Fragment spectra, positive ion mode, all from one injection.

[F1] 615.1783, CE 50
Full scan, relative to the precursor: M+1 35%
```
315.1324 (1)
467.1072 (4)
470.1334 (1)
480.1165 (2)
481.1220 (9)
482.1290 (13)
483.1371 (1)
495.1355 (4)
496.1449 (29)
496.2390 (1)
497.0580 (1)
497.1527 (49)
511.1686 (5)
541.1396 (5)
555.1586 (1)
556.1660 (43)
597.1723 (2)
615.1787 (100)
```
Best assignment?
No annotation. Elutes at 55 s.

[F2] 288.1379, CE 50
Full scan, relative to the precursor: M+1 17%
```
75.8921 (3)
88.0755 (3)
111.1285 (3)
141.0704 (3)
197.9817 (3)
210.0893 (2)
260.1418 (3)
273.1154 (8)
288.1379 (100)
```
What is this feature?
No annotation. Elutes at 49 s.

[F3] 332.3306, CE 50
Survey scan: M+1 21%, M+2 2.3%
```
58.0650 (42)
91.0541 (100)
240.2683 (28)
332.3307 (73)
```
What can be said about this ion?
[M]+ of C23H42N: Benzyl-dimethyl-tetradecylammonium, CCCCCCCCCCCCCC[N+](C)(C)Cc1ccccc1, or an isomer much like it. Likely class: Benzene and substituted derivatives. (p = 0.97). Elutes at 59 s.
Annotated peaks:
332.3307: precursor
240.2683: C16H34N+ (loss of C7H8)
91.0541: C7H7+
58.0650: C3H8N+
Structure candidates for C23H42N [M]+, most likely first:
Benzyl-dimethyl-tetradecylammonium, CCCCCCCCCCCCCC[N+](C)(C)Cc1ccccc1 (97%)
other (3%)

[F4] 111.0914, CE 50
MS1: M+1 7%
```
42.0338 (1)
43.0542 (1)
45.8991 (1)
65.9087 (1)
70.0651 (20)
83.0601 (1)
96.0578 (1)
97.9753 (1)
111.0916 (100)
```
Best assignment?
The ion is C6H11N2+. (p = 0.97). Elutes at 59 s.
Annotated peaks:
111.0916: precursor
83.0601: C4H7N2+ (loss of C2H4)
70.0651: C4H8N+ (loss of C2H3N)
43.0542: C3H7+ (loss of C3H4N2)
42.0338: C2H4N+ (loss of C4H7N)

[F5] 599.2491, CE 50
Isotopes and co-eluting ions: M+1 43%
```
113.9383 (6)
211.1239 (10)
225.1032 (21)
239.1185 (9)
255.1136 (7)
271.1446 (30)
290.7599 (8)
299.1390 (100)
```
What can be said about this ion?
No annotation. Elutes at 51 s.

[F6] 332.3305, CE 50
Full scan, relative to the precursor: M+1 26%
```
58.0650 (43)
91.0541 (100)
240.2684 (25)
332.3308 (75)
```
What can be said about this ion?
The ion is C23H42N+. Likely class: Benzene and substituted derivatives. (p = 1.00). Elutes at 54 s.
Annotated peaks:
332.3308: precursor
240.2684: C16H34N+ (loss of C7H8)
91.0541: C7H7+
58.0650: C3H8N+

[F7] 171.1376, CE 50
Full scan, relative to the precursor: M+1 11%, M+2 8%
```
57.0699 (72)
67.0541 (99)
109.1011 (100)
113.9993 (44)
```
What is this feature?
The ion is C10H19O2+. (p = 1.00). Elutes at 50 s.
Annotated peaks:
109.1011: C8H13+ (loss of C2H6O2)
67.0541: C5H7+
57.0699: C4H9+

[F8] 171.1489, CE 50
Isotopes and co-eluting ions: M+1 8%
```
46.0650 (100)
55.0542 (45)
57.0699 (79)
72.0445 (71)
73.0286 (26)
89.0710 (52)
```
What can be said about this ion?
C9H19N2O+; most likely C9H18N2O as [M+H]+. No structure assigned. Likely class: Organic carbonic acids and derivatives. (p = 0.96). Elutes at 54 s.
Annotated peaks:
89.0710: C3H9N2O+ (loss of C6H10)
72.0445: C3H6NO+ (loss of C6H13N)
57.0699: C4H9+
55.0542: C4H7+
46.0650: C2H8N+
Structure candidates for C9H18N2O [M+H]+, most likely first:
3-Cyclohexyl-1,1-dimethylurea, CN(C)C(=O)NC1CCCCC1 (19%)
other (81%)

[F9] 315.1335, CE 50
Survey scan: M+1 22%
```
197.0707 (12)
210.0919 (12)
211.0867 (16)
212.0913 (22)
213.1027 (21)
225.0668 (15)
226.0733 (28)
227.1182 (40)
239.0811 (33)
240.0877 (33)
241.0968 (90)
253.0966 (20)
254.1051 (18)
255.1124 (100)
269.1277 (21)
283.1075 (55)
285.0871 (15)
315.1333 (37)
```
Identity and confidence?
The ion is C17H19N2O4+. (p = 1.00). Elutes at 48 s.
Annotated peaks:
315.1333: precursor
285.0871: C15H13N2O4+ (loss of C2H6)
283.1075: C16H15N2O3+ (loss of CH4O)
269.1277: C16H17N2O2+ (loss of CH2O2)
255.1124: C15H15N2O2+ (loss of C2H4O2)
254.1051: C15H14N2O2+•
253.0966: C15H13N2O2+ (loss of C2H6O2)
241.0968: C14H13N2O2+ (loss of C3H6O2)
239.0811: C14H11N2O2+ (loss of C3H8O2)
227.1182: C14H15N2O+ (loss of C3H4O3)
226.0733: C13H10N2O2+•
213.1027: C13H13N2O+
212.0913: C10H14NO4+
211.0867: C13H11N2O+
210.0919: C14H12NO+
197.0707: C12H9N2O+

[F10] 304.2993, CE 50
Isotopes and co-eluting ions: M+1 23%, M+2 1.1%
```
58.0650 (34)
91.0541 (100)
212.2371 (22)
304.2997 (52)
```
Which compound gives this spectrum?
[M]+ of C21H38N: Benzododecinium, CCCCCCCCCCCC[N+](C)(C)Cc1ccccc1, or an isomer much like it. Likely class: Benzene and substituted derivatives. (p = 0.97). Elutes at 55 s.
Annotated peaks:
304.2997: precursor
212.2371: C14H30N+ (loss of C7H8)
91.0541: C7H7+
58.0650: C3H8N+
Structure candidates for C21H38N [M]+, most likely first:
Benzododecinium, CCCCCCCCCCCC[N+](C)(C)Cc1ccccc1 (97%)
other (3%)

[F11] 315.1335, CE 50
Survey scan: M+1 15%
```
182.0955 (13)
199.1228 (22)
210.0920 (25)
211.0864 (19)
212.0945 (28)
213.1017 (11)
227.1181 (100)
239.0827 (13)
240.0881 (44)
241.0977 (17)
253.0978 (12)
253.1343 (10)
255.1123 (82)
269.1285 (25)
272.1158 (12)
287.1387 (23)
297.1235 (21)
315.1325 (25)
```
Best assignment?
C17H19N2O4+; most likely C17H18N2O4 as [M+H]+. No structure assigned. (p = 0.93). Elutes at 57 s.
Annotated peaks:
315.1325: precursor
297.1235: C17H17N2O3+ (loss of H2O)
287.1387: C16H19N2O3+ (loss of CO)
272.1158: C15H16N2O3+•
269.1285: C16H17N2O2+ (loss of CH2O2)
255.1123: C15H15N2O2+ (loss of C2H4O2)
253.0978: C15H13N2O2+ (loss of C2H6O2)
241.0977: C14H13N2O2+ (loss of C3H6O2)
227.1181: C14H15N2O+ (loss of C3H4O3)
213.1017: C13H13N2O+
212.0945: C13H12N2O+•
211.0864: C13H11N2O+
210.0920: C14H12NO+
199.1228: C13H15N2+
182.0955: C13H12N+

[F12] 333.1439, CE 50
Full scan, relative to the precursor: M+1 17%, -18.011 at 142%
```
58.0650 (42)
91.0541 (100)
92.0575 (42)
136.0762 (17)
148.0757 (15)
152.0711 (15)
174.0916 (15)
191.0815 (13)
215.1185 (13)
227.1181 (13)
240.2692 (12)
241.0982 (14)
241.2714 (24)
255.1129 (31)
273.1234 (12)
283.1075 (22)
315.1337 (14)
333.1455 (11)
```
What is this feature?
Tentative composition C17H21N2O5+. (p = 0.53). Elutes at 56 s.
Annotated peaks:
333.1455: precursor
315.1337: C17H19N2O4+ (loss of H2O)
283.1075: C16H15N2O3+ (loss of CH6O2)
273.1234: C15H17N2O3+ (loss of C2H4O2)
255.1129: C15H15N2O2+ (loss of C2H6O3)
227.1181: C14H15N2O+
215.1185: C13H15N2O+
191.0815: C10H11N2O2+
174.0916: C11H12NO+
152.0711: C8H10NO2+
148.0757: C9H10NO+
136.0762: C8H10NO+
91.0541: C7H7+
58.0650: C3H8N+

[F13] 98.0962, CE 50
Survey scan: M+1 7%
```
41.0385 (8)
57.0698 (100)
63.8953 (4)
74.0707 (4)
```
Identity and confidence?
The ion is C6H12N+. (p = 0.99). Elutes at 58 s.
Annotated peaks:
57.0698: C4H9+ (loss of C2H3N)
41.0385: C3H5+ (loss of C3H7N)

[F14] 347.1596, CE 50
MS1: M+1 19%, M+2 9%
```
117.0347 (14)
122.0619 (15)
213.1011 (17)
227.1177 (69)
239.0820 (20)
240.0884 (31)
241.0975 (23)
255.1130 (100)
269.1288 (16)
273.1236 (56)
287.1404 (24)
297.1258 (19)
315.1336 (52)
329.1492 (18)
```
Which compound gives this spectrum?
The ion is C18H23N2O5+. (p = 0.97). Elutes at 57 s.
Annotated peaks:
329.1492: C18H21N2O4+ (loss of H2O)
315.1336: C17H19N2O4+ (loss of CH4O)
273.1236: C15H17N2O3+ (loss of C3H6O2)
269.1288: C16H17N2O2+ (loss of C2H6O3)
255.1130: C15H15N2O2+ (loss of C3H8O3)
241.0975: C14H13N2O2+
240.0884: C14H12N2O2+•
227.1177: C14H15N2O+
213.1011: C13H13N2O+

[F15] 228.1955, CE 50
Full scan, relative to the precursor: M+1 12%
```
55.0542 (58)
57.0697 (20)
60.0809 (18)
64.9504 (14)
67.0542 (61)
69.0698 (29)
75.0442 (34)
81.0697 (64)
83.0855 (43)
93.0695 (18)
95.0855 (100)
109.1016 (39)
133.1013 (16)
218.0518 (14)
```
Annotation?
The ion is C13H26NO2+. (p = 1.00). Elutes at 53 s.
Annotated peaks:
133.1013: C10H13+ (loss of C3H13NO2)
109.1016: C8H13+
95.0855: C7H11+
93.0695: C7H9+
83.0855: C6H11+
81.0697: C6H9+
75.0442: C3H7O2+
69.0698: C5H9+
67.0542: C5H7+
60.0809: C3H10N+
57.0697: C4H9+
55.0542: C4H7+
Structure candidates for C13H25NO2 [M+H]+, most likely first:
13-aminotridec-8-enoic acid, NCCCCC=CCCCCCCC(=O)O (12%)
12-oxotridecanamide, CC(=O)CCCCCCCCCCC(N)=O (12%)
other (76%)

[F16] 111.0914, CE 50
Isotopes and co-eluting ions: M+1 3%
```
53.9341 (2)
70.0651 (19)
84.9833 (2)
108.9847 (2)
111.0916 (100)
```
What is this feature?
The ion is C6H11N2+. (p = 0.99). Elutes at 49 s.
Annotated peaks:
111.0916: precursor
70.0651: C4H8N+ (loss of C2H3N)

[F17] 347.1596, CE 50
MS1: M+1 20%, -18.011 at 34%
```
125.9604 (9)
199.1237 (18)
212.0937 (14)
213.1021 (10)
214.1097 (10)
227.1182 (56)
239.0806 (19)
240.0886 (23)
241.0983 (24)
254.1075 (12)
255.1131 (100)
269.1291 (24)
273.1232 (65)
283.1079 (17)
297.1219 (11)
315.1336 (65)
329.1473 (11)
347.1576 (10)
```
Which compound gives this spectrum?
The ion is C18H23N2O5+. (p = 0.97). Elutes at 53 s.
Annotated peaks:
347.1576: precursor
315.1336: C17H19N2O4+ (loss of CH4O)
283.1079: C16H15N2O3+ (loss of C2H8O2)
273.1232: C15H17N2O3+ (loss of C3H6O2)
269.1291: C16H17N2O2+ (loss of C2H6O3)
255.1131: C15H15N2O2+ (loss of C3H8O3)
240.0886: C14H12N2O2+•
227.1182: C14H15N2O+
214.1097: C13H14N2O+•
213.1021: C13H13N2O+
212.0937: C13H12N2O+•
199.1237: C13H15N2+

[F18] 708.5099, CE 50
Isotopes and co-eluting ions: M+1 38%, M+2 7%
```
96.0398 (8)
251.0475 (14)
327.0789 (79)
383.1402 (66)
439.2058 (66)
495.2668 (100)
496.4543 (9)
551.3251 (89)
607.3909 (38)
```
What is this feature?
No confident match or formula. Elutes at 50 s.

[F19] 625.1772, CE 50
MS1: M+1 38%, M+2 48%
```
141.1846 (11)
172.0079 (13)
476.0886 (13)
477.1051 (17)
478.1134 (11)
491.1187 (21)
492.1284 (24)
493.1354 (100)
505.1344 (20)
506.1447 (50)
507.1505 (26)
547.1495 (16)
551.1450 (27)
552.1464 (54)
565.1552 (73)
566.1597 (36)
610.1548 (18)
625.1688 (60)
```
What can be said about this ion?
Not annotated. Elutes at 50 s.

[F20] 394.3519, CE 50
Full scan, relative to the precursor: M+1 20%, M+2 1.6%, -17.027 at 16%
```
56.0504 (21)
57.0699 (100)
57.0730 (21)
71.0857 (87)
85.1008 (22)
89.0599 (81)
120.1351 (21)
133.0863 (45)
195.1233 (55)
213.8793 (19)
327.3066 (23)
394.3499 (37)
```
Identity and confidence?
The ion is C21H48NO5+. Likely class: Organooxygen compounds. (p = 0.99). Elutes at 49 s.
Annotated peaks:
394.3499: precursor
195.1233: C8H19O5+
85.1008: C6H13+
71.0857: C5H11+
57.0699: C4H9+

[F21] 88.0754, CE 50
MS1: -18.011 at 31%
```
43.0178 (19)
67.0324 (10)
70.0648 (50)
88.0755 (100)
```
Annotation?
C4H10NO+; most likely C4H9NO as [M+H]+. No structure assigned. (p = 0.90). Elutes at 50 s.
Annotated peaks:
88.0755: precursor
70.0648: C4H8N+ (loss of H2O)
43.0178: C2H3O+ (loss of C2H7N)
Structure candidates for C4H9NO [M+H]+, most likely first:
3-aminobut-3-en-2-ol, C=C(N)C(C)O (10%)
2-(1-Aziridinyl)ethanol, OCCN1CC1 (6%)
(1-methylaziridin-2-yl)methanol, CN1CC1CO (4%)
other (80%)

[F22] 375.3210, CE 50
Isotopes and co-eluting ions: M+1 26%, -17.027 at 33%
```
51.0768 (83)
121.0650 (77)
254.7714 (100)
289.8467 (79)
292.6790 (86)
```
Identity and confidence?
No annotation. Elutes at 45 s.

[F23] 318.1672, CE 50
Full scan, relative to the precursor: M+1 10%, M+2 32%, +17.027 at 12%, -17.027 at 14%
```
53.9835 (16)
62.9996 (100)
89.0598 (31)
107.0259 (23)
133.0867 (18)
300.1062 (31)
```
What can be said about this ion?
Unknown. Elutes at 52 s.

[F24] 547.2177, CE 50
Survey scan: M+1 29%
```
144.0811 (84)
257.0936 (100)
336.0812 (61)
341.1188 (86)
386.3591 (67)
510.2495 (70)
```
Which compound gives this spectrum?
Unknown. Elutes at 52 s.

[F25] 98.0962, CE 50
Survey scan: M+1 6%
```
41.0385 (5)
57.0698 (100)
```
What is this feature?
The ion is C6H12N+. (p = 0.99). Elutes at 54 s.
Annotated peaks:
57.0698: C4H9+ (loss of C2H3N)
41.0385: C3H5+ (loss of C3H7N)

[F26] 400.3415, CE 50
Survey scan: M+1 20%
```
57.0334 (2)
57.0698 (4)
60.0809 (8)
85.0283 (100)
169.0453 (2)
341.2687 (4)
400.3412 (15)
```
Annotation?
The ion is C23H46NO4+. Likely class: Fatty Acyls. (p = 1.00). Elutes at 57 s.
Annotated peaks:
400.3412: precursor
85.0283: C4H5O2+
60.0809: C3H10N+
57.0698: C4H9+

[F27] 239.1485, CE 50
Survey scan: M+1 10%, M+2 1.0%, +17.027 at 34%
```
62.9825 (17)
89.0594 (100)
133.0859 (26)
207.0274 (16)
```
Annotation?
The ion is C10H23O6+. Likely class: Organooxygen compounds. Possibly formed in the source. (p = 0.97). Elutes at 44 s.
Annotated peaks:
133.0859: C6H13O3+
89.0594: C4H9O2+

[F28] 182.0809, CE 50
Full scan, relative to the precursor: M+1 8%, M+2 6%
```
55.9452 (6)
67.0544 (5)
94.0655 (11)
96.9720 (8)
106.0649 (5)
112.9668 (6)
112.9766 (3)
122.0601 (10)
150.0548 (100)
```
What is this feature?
C9H12NO3+; most likely C9H11NO3 as [M+H]+. No structure assigned. (p = 0.97). Elutes at 59 s.
Annotated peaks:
150.0548: C8H8NO2+ (loss of CH4O)
122.0601: C7H8NO+ (loss of C2H4O2)
106.0649: C7H8N+ (loss of C2H4O3)
94.0655: C6H8N+ (loss of C3H4O3)
67.0544: C5H7+
Structure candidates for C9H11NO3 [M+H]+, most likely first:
3-hydroxy-5-(methoxymethyl)-2-methylpyridine-4-carbaldehyde, COCc1cnc(C)c(O)c1C=O (13%)
1-methoxy-6-methyl-1,3-dihydrofuro[3,4-c]pyridin-7-ol, COC1OCc2cnc(C)c(O)c21 (7%)
other (80%)

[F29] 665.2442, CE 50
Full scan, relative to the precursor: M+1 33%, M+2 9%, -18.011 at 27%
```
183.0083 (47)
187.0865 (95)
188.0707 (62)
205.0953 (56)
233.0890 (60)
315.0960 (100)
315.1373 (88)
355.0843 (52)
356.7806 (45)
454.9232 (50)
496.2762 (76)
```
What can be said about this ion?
Unknown. Elutes at 54 s.

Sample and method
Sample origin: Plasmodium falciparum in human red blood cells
Mass spectrometer: Thermo Orbitrap Exploris 240
Run details: material: red blood cells; dose: 41 µM; strain: PfD7-GFP; time: 8 h; health: infected; chromatography: HILIC; Atlantis Premier BEH Z-HILIC (100 x 2.1mm, 1.7um)
Project: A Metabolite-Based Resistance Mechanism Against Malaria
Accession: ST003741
